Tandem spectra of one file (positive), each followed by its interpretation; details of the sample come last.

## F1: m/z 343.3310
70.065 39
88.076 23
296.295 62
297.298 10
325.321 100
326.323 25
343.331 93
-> Ion C20H43N2O2+, likely [M+H]+ of C20H42N2O2; structure open. Estimated probability 0.94. RT 678 s.
Peaks: m/z 70.065 C4H8N+; m/z 88.076 C4H10NO+; m/z 296.295 C19H38NO+ loss of CH5NO; m/z 325.321 C20H41N2O+ loss of H2O; m/z 343.331 C20H43N2O2+ (precursor)

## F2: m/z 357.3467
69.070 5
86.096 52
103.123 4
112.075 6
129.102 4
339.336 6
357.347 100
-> Ion C21H45N2O2+, likely [M+H]+ of C21H44N2O2; structure open. Likely class: Fatty Acyls. Estimated probability 0.99. RT 628 s.
Peaks: m/z 69.070 C5H9+; m/z 86.096 C5H12N+; m/z 103.123 C5H15N2+; m/z 112.075 C6H10NO+; m/z 129.102 C6H13N2O+; m/z 339.336 C21H43N2O+ loss of H2O; m/z 357.347 C21H45N2O2+ (precursor)
Ranked candidates for C21H44N2O2 [M+H]+: CCCCCCCCCCCCCC(O)CC(=O)NCCCCCN (in silico): 0.22; other: 0.78

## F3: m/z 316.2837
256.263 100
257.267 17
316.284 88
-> Ion C18H38NO3+, likely [M+H]+ of C18H37NO3; structure open. Estimated probability 0.99. RT 620 s.
Peaks: m/z 256.263 C16H34NO+ loss of C2H4O2; m/z 316.284 C18H38NO3+ (precursor)

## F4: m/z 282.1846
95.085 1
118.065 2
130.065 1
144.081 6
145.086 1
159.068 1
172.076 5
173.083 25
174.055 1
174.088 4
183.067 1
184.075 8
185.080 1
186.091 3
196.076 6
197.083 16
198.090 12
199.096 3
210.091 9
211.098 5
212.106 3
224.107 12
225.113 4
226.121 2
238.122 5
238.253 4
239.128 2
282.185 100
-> Formula only (level 4): C19H23NO, [M+H]+. RT 632 s.
Peaks: m/z 118.065 C8H8N+ loss of C11H16O; m/z 130.065 C9H8N+ loss of C10H16O; m/z 144.081 C10H10N+ loss of C9H14O; m/z 172.076 C11H10NO+ loss of C8H14; m/z 173.083 C11H11NO+•; m/z 184.075 C12H10NO+ loss of C7H14; m/z 186.091 C12H12NO+ loss of C7H12; m/z 196.076 C13H10NO+ loss of C6H14; m/z 197.083 C13H11NO+•; m/z 198.090 C13H12NO+ loss of C6H12; m/z 210.091 C14H12NO+ loss of C5H12; m/z 211.098 C14H13NO+•; m/z 212.106 C14H14NO+ loss of C5H10; m/z 224.107 C15H14NO+ loss of C4H10; m/z 226.121 C15H16NO+ loss of C4H8; m/z 238.122 C16H16NO+ loss of C3H8; m/z 282.185 C19H24NO+ (precursor)

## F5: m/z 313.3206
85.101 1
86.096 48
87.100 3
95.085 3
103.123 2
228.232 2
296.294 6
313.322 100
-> Level 2: C19H40N2O | [M+H]+ | CCCCCCCCCCCCCC(=O)NCCCCCN Chain isomers are possible. RT 626 s.
Peaks: m/z 85.101 C6H13+; m/z 86.096 C5H12N+; m/z 95.085 C7H11+; m/z 103.123 C5H15N2+; m/z 228.232 C14H30NO+ loss of C5H11N; m/z 296.294 C19H38NO+ loss of NH3; m/z 313.322 C19H41N2O+ (precursor)

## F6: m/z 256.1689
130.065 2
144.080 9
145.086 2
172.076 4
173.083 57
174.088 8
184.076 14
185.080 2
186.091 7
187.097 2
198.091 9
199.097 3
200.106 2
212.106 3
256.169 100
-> The ion is C17H22NO+. Likely class: Quinolines and derivatives. Estimated probability 1.00. RT 677 s.
Peaks: m/z 130.065 C9H8N+ loss of C8H14O; m/z 144.080 C10H10N+ loss of C7H12O; m/z 172.076 C11H10NO+ loss of C6H12; m/z 173.083 C11H11NO+•; m/z 184.076 C12H10NO+ loss of C5H12; m/z 186.091 C12H12NO+ loss of C5H10; m/z 198.091 C13H12NO+ loss of C4H10; m/z 200.106 C13H14NO+ loss of C4H8; m/z 212.106 C14H14NO+ loss of C3H8; m/z 256.169 C17H22NO+ (precursor)

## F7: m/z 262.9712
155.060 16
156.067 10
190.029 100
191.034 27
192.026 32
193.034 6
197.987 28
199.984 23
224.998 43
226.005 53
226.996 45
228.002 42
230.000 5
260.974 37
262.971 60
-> No confident match or formula. RT 639 s.

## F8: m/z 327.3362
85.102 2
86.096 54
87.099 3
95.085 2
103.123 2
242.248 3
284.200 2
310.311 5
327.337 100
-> The ion is C20H43N2O+. Likely class: Fatty Acyls. Estimated probability 1.00. RT 675 s.
Peaks: m/z 85.102 C6H13+; m/z 86.096 C5H12N+; m/z 95.085 C7H11+; m/z 103.123 C5H15N2+; m/z 242.248 C15H32NO+ loss of C5H11N; m/z 310.311 C20H40NO+ loss of NH3; m/z 327.337 C20H43N2O+ (precursor)

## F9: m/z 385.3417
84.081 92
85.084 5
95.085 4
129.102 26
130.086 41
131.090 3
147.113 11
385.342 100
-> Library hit: Lys-C16:0; C22H44N2O3; [M+H]+; CCCCCCCCCCCCCCCC(=O)NC(CCCCN)C(=O)O. Ambiguous: CCCCCCCCCCCCCCCC(=O)NCCCCC(N)C(=O)O fits too. (Organic acids and derivatives > Carboxylic acids and derivatives). RT 679 s.
Peaks: m/z 84.081 C5H10N+; m/z 95.085 C7H11+; m/z 129.102 C6H13N2O+; m/z 130.086 C6H12NO2+; m/z 147.113 C6H15N2O2+; m/z 385.342 C22H45N2O3+ (precursor)

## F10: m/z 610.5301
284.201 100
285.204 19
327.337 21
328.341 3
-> Unknown. RT 675 s.

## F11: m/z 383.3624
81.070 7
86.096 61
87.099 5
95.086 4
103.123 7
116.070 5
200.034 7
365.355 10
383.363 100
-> Ion C23H47N2O2+, likely [M+H]+ of C23H46N2O2; structure open. Estimated probability 0.91. RT 619 s.
Peaks: m/z 81.070 C6H9+; m/z 86.096 C5H12N+; m/z 95.086 C7H11+; m/z 103.123 C5H15N2+; m/z 116.070 C5H10NO2+; m/z 383.363 C23H47N2O2+ (precursor)

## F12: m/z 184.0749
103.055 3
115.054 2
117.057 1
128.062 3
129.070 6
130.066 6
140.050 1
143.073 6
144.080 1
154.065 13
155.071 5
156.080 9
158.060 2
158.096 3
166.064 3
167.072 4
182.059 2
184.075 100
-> The ion is C12H10NO+. Estimated probability 1.00. RT 666 s.
Peaks: m/z 103.055 C8H7+ loss of C4H3NO; m/z 115.054 C9H7+ loss of C3H3NO; m/z 128.062 C10H8+•; m/z 129.070 C10H9+ loss of C2HNO; m/z 130.066 C9H8N+ loss of C3H2O; m/z 140.050 C10H6N+ loss of C2H4O; m/z 143.073 C10H9N+•; m/z 154.065 C11H8N+ loss of CH2O; m/z 156.080 C11H10N+ loss of CO; m/z 158.060 C10H8NO+ loss of C2H2; m/z 166.064 C12H8N+ loss of H2O; m/z 167.072 C12H9N+•; m/z 184.075 C12H10NO+ (precursor)

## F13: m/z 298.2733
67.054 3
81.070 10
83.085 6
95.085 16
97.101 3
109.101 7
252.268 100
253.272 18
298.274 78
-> The ion is C18H36NO2+. Estimated probability 1.00. RT 653 s.
Peaks: m/z 81.070 C6H9+; m/z 83.085 C6H11+; m/z 95.085 C7H11+; m/z 109.101 C8H13+ loss of C10H23NO2; m/z 252.268 C17H34N+ loss of CH2O2; m/z 298.274 C18H36NO2+ (precursor)

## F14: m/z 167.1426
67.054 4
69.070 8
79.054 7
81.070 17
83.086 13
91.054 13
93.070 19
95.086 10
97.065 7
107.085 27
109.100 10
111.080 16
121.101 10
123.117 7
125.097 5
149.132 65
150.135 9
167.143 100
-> The ion is C11H19O+. Estimated probability 1.00. RT 640 s.
Peaks: m/z 67.054 C5H7+ loss of C6H12O; m/z 69.070 C5H9+ loss of C6H10O; m/z 79.054 C6H7+ loss of C5H12O; m/z 81.070 C6H9+ loss of C5H10O; m/z 83.086 C6H11+ loss of C5H8O; m/z 91.054 C7H7+ loss of C4H12O; m/z 93.070 C7H9+ loss of C4H10O; m/z 95.086 C7H11+ loss of C4H8O; m/z 97.065 C6H9O+ loss of C5H10; m/z 107.085 C8H11+ loss of C3H8O; m/z 111.080 C7H11O+ loss of C4H8; m/z 121.101 C9H13+ loss of C2H6O; m/z 123.117 C9H15+ loss of C2H4O; m/z 125.097 C8H13O+ loss of C3H6; m/z 149.132 C11H17+ loss of H2O; m/z 167.143 C11H19O+ (precursor)

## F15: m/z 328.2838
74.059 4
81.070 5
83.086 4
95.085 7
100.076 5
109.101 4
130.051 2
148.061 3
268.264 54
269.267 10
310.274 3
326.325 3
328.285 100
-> The ion is C19H38NO3+. Estimated probability 1.00. RT 618 s.
Peaks: m/z 74.059 C3H8NO+; m/z 81.070 C6H9+; m/z 83.086 C6H11+; m/z 95.085 C7H11+; m/z 100.076 C5H10NO+; m/z 109.101 C8H13+; m/z 268.264 C17H34NO+ loss of C2H4O2; m/z 310.274 C19H36NO2+ loss of H2O; m/z 328.285 C19H38NO3+ (precursor)

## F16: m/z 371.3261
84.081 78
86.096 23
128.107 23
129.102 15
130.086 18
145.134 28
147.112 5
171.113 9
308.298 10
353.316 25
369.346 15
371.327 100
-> The ion is C21H43N2O3+. Estimated probability 0.99. RT 653 s.
Peaks: m/z 84.081 C5H10N+; m/z 86.096 C5H12N+; m/z 128.107 C7H14NO+; m/z 129.102 C6H13N2O+; m/z 130.086 C6H12NO2+; m/z 145.134 C7H17N2O+; m/z 147.112 C6H15N2O2+; m/z 171.113 C8H15N2O2+; m/z 353.316 C21H41N2O2+ loss of H2O; m/z 371.327 C21H43N2O3+ (precursor)

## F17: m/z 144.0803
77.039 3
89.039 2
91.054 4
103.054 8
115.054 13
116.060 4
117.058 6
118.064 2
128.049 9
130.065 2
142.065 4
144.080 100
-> The ion is C10H10N+. Likely class: Indoles and derivatives. Estimated probability 1.00. RT 664 s.
Peaks: m/z 77.039 C6H5+ loss of C4H5N; m/z 89.039 C7H5+ loss of C3H5N; m/z 91.054 C7H7+ loss of C3H3N; m/z 103.054 C8H7+ loss of C2H3N; m/z 115.054 C9H7+ loss of CH3N; m/z 117.058 C8H7N+•; m/z 128.049 C9H6N+ loss of CH4; m/z 130.065 C9H8N+ loss of CH2; m/z 144.080 C10H10N+ (precursor)

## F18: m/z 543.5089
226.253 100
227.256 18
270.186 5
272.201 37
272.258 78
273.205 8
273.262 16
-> The ion is C32H67N2O4+. Estimated probability 0.99. RT 630 s.
Peaks: m/z 226.253 C15H32N+; m/z 272.258 C16H34NO2+

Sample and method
Sample origin: Burkholderia
Mass spectrometer: impact
Preparation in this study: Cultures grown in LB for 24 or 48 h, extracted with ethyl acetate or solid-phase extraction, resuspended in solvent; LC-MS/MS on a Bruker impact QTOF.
Sample: medium: LB; extract: ethyl acetate; time: 48 h
Study: Burkholderia trimethoprim LB
Keywords: Burkholderia, Trimethoprim
